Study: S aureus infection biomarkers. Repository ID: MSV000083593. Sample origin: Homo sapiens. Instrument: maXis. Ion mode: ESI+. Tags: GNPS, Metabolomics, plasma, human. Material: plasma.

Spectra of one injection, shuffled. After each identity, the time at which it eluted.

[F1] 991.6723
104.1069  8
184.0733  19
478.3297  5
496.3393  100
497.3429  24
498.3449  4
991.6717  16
Composition C48H101N2O14P2+; not identified further. Likely class: Glycerophospholipids. RT 6.6 min.
Assigned peaks: 104.1069 C5H14NO+; 991.6717 precursor

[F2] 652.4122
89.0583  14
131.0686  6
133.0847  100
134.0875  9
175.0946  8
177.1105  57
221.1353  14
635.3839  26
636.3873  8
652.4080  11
Level 3: C28H58O15 | [M+NH4]+ | HO-PEG14-OH or isomer | OCCOCCOCCOCCOCCOCCOCCOCCOCCOCCOCCOCCOCCOCCO. RT 3.5 min.
Assigned peaks: 89.0583 C4H9O2+; 131.0686 C6H11O3+; 133.0847 C6H13O3+; 175.0946 C8H15O4+; 177.1105 C8H17O4+; 221.1353 C10H21O5+; 652.4080 precursor

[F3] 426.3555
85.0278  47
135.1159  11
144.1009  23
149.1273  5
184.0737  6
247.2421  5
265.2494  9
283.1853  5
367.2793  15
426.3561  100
acylcarnitine; CAR 18:1; C25H47NO4; [M+H]+. Double-bond position and branching are not determined. RT 6.9 min.
Assigned peaks: 85.0278 C4H5O2+; 135.1159 C10H15+; 144.1009 C7H14NO2+; 247.2421 C18H31+; 265.2494 C18H33O+; 367.2793 C22H39O4+; 426.3561 precursor

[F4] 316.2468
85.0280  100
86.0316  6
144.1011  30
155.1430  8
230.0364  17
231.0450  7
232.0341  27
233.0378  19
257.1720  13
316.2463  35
Lipid: CAR 10:0 (C17H33NO4, [M+H]+). The spectrum gives chain length, not branching or attachment site. RT 4.9 min.
Assigned peaks: 85.0280 C4H5O2+; 144.1011 C7H14NO2+; 155.1430 C10H19O+; 257.1720 C14H25O4+; 316.2463 precursor

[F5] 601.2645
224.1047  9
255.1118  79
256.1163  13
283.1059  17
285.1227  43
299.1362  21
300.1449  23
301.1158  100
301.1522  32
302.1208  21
Likely formula C33H36N4O7 ([M+H]+, ion C33H37N4O7+). Likely class: Tetrapyrroles and derivatives. RT 3.8 min.
Assigned peaks: 224.1047 C15H14NO+; 255.1118 C15H15N2O2+; 283.1059 C16H15N2O3+; 285.1227 C16H17N2O3+; 299.1362 C17H19N2O3+; 301.1158 C16H17N2O4+; 301.1522 C17H21N2O3+

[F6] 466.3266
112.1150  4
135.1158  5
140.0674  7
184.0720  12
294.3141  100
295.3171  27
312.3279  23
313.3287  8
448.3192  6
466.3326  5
Likely formula C23H48NO6P ([M+H]+, ion C23H49NO6P+). Likely class: Glycerophospholipids. RT 7.2 min.
Assigned peaks: 135.1158 C10H15+; 184.0720 C5H15NO4P+; 294.3141 C20H40N+; 448.3192 C23H47NO5P+
Ranked candidates for C23H48NO6P [M+H]+: CCCCCCCCC=CCCCCCCCCNCCOP(=O)(O)OCC(O)CO (in silico) 0.09; none of these 0.91

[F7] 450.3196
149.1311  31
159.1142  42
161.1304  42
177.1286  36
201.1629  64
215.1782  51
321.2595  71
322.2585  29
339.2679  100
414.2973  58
[M+H]+, C26H43NO5, CC(CCC(=O)NCC(=O)O)C1CCC2C3C(O)CC4CC(O)CCC4(C)C3CCC12C, Glycoursodeoxycholic acid [level 2] Alternative with the same formula: glycodeoxycholic acid (CC(CCC(=O)NCC(=O)O)C1CCC2C3CCC4CC(O)CCC4(C)C3CC(O)C12C). Compound class: Lipids and lipid-like molecules / Steroids and steroid derivatives. RT 4.8 min.
Assigned peaks: 149.1311 C11H17+; 161.1304 C12H17+; 201.1629 C15H21+; 215.1782 C16H23+; 321.2595 C17H37O5+; 339.2679 C24H35O+; 414.2973 C26H40NO3+

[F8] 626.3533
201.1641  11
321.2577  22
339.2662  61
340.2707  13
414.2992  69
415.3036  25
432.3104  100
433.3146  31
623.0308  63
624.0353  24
Likely formula C32H51NO11 ([M+H]+, ion C32H52NO11+). RT 4.8 min.
Assigned peaks: 201.1641 C15H21+; 321.2577 C24H33+; 339.2662 C24H35O+; 414.2992 C26H40NO3+; 432.3104 C26H42NO4+
Ranked candidates for C32H51NO11 [M+H]+: Glycochenodeoxycholic acid 3-glucuronide, CC(CCC(=O)NCC(=O)O)C1CCC2C3C(O)CC4CC(OC5OC(C(=O)O)C(O)C(O)C5O)CCC4(C)C3CCC12C 0.23; CC(CCC(=O)NCC(=O)O)C1CCC2C3CCC4CC(OC5OC(C(=O)O)C(O)C(O)C5O)CCC4(C)C3CC(O)C12C (in silico) 0.08; none of these 0.69

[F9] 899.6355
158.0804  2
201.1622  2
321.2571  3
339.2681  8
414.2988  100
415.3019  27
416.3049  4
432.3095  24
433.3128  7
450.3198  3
Composition C52H87N2O10+; not identified further. Likely class: Steroids and steroid derivatives. RT 5.3 min.
Assigned peaks: 339.2681 C24H35O+; 414.2988 C26H40NO3+; 432.3095 C26H42NO4+
Ranked candidates for C26H43NO5 [2M+H]+: Glycoursodeoxycholic acid, CC(CCC(=O)NCC(=O)O)C1CCC2C3C(O)CC4CC(O)CCC4(C)C3CCC12C 0.30; glycodeoxycholic acid, CC(CCC(=O)NCC(=O)O)C1CCC2C3CCC4CC(O)CCC4(C)C3CC(O)C12C 0.06; Glycohyodeoxycholic acid, CC(CCC(=O)NCC(=O)O)C1CCC2C3CC(O)C4CC(O)CCC4(C)C3CCC12C 0.05; none of these 0.59

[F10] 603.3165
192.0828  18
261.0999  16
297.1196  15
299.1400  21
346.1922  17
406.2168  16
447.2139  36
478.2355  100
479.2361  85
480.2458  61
Likely formula C34H42N4O6 ([M+H]+, ion C34H43N4O6+). Likely class: Tetrapyrroles and derivatives. RT 5.0 min.
Assigned peaks: 261.0999 C17H13N2O+; 299.1400 C22H19O+; 447.2139 C28H31O5+; 478.2355 C32H32NO3+; 479.2361 C29H35O6+; 480.2458 C27H34N3O5+

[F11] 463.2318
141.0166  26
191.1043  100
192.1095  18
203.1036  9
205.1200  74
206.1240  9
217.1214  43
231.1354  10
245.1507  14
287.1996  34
Composition C25H35O8+; not identified further. RT 5.4 min.
Assigned peaks: 141.0166 C6H5O4+; 191.1043 C12H15O2+; 205.1200 C13H17O2+; 217.1214 C14H17O2+; 231.1354 C15H19O2+; 245.1507 C16H21O2+; 287.1996 C19H27O2+

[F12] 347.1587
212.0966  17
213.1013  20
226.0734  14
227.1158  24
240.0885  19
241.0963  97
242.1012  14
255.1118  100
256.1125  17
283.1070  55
Likely formula C18H22N2O5 ([M+H]+, ion C18H23N2O5+). RT 4.4 min.
Assigned peaks: 213.1013 C13H13N2O+; 227.1158 C14H15N2O+; 241.0963 C14H13N2O2+; 255.1118 C15H15N2O2+; 283.1070 C16H15N2O3+

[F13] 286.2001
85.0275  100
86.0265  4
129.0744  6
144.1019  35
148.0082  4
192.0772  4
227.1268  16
[M+H]+ of CAR 8:1, C15H27NO4 (rule-based lipid annotation). The chain is known only by its carbons and double bonds. RT 3.6 min.
Assigned peaks: 85.0275 C4H5O2+; 144.1019 C7H14NO2+; 227.1268 C12H19O4+

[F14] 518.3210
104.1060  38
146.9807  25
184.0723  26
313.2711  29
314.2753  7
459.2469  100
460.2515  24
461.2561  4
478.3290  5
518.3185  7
[M+Na]+ of C24H50NO7P. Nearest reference: LPC 16:0; the fit is partial. RT 6.6 min.
Assigned peaks: 104.1060 C5H14NO+; 146.9807 C2H5NaO4P+; 313.2711 C19H37O3+; 459.2469 C21H41NaO7P+; 518.3185 precursor

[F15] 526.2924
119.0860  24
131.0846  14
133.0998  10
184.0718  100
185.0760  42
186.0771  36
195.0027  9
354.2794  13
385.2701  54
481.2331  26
Composition C27H45NO7P+; not identified further. Likely class: Glycerophospholipids. RT 6.2 min.
Assigned peaks: 119.0860 C9H11+; 131.0846 C10H11+; 133.0998 C10H13+; 184.0718 C5H15NO4P+; 195.0027 C5H8O6P+; 354.2794 C24H36NO+; 481.2331 C25H38O7P+

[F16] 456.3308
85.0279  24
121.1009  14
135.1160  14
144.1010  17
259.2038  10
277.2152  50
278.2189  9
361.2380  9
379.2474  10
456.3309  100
CAR 18:2;O2, C25H45NO6, [M+H]+; acylcarnitine by its class-specific fragments. Only the carbons, unsaturation and extra oxygens of the chain are known. RT 5.4 min.
Assigned peaks: 85.0279 C4H5O2+; 121.1009 C9H13+; 135.1160 C10H15+; 144.1010 C7H14NO2+; 277.2152 C18H29O2+; 361.2380 C22H33O4+; 379.2474 C22H35O5+; 456.3309 precursor

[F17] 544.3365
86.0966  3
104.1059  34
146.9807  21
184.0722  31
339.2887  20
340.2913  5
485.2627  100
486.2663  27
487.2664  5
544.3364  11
Likely formula C26H52NO7P ([M+Na]+, ion C26H52NNaO7P+). Likely class: Glycerophospholipids. RT 6.7 min.
Assigned peaks: 104.1059 C5H14NO+; 146.9807 C2H5NaO4P+; 339.2887 C21H39O3+; 485.2627 C23H43NaO7P+; 544.3364 precursor

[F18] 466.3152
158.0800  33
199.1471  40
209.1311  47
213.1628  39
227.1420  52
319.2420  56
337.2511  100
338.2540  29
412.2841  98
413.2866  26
glycocholic acid, C26H43NO6, [M+H]+, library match (level 2). SMILES CC(CCC(=O)NCC(=O)O)C1CCC2C3C(O)CC4CC(O)CCC4(C)C3CC(O)C12C. RT 4.8 min.
Assigned peaks: 158.0800 C7H12NO3+ from *C(C)CCC(=O)NCC(=O)O; 199.1471 C15H19+; 209.1311 C16H17+; 213.1628 C16H21+; 227.1420 C16H19O+; 319.2420 C24H31+; 337.2511 C24H33O+; 412.2841 C26H38NO3+

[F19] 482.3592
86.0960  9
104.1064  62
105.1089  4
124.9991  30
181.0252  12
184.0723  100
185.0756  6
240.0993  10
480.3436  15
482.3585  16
Level 3: C24H52NO6P | [M+H]+ | LPC O-16:0 or isomer. Belongs to ether lysophosphatidylcholine. RT 6.8 min.
Assigned peaks: 86.0960 C5H12N+; 104.1064 C5H14NO+; 124.9991 C2H6O4P+; 184.0723 C5H15NO4P+; 482.3585 precursor

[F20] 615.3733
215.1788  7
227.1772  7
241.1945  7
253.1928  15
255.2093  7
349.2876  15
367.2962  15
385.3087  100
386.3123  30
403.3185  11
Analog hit: Cholic acid glucuronide | CC(CCC(=O)O)C1CCC2C3C(O)CC4CC(OC5OC(C(=O)O)C(O)C(O)C5O)CCC4(C)C3CC(O)C12C | [M+H]+ | delta +30.0470 | +C2H6. Formula C32H54O11, [M+H]+. The scaffold is a hypothesis. RT 4.7 min.
Assigned peaks: 215.1788 C16H23+; 227.1772 C17H23+; 241.1945 C18H25+; 255.2093 C19H27+; 385.3087 C26H41O2+; 403.3185 C26H43O3+

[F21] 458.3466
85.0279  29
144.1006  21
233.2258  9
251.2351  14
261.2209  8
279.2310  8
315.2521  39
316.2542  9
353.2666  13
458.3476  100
Level 3: CAR 18:1;O2 | C25H47NO6 | [M+H]+. RT 5.7 min.
Assigned peaks: 85.0279 C4H5O2+; 144.1006 C7H14NO2+; 233.2258 C17H29+; 251.2351 C17H31O+; 279.2310 C18H31O2+; 315.2521 C18H35O4+; 353.2666 C21H37O4+; 458.3476 precursor

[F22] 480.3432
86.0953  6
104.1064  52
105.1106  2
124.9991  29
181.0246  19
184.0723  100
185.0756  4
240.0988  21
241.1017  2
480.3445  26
Composition C24H51NO6P+; not identified further. Likely class: Glycerophospholipids. RT 6.8 min.
Assigned peaks: 86.0953 C5H12N+; 104.1064 C5H14NO+; 124.9991 C2H6O4P+; 181.0246 C5H10O5P+; 184.0723 C5H15NO4P+; 480.3445 precursor

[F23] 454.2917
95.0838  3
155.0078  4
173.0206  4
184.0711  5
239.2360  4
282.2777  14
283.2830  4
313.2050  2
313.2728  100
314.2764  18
Fragments are those of a lysophosphatidylethanolamine. Mass fits LPE 16:0, C21H44NO7P, as [M+H]+. The spectrum gives chain length, not branching or attachment site. RT 6.4 min.
Assigned peaks: 282.2777 C18H36NO+; 313.2728 C19H37O3+
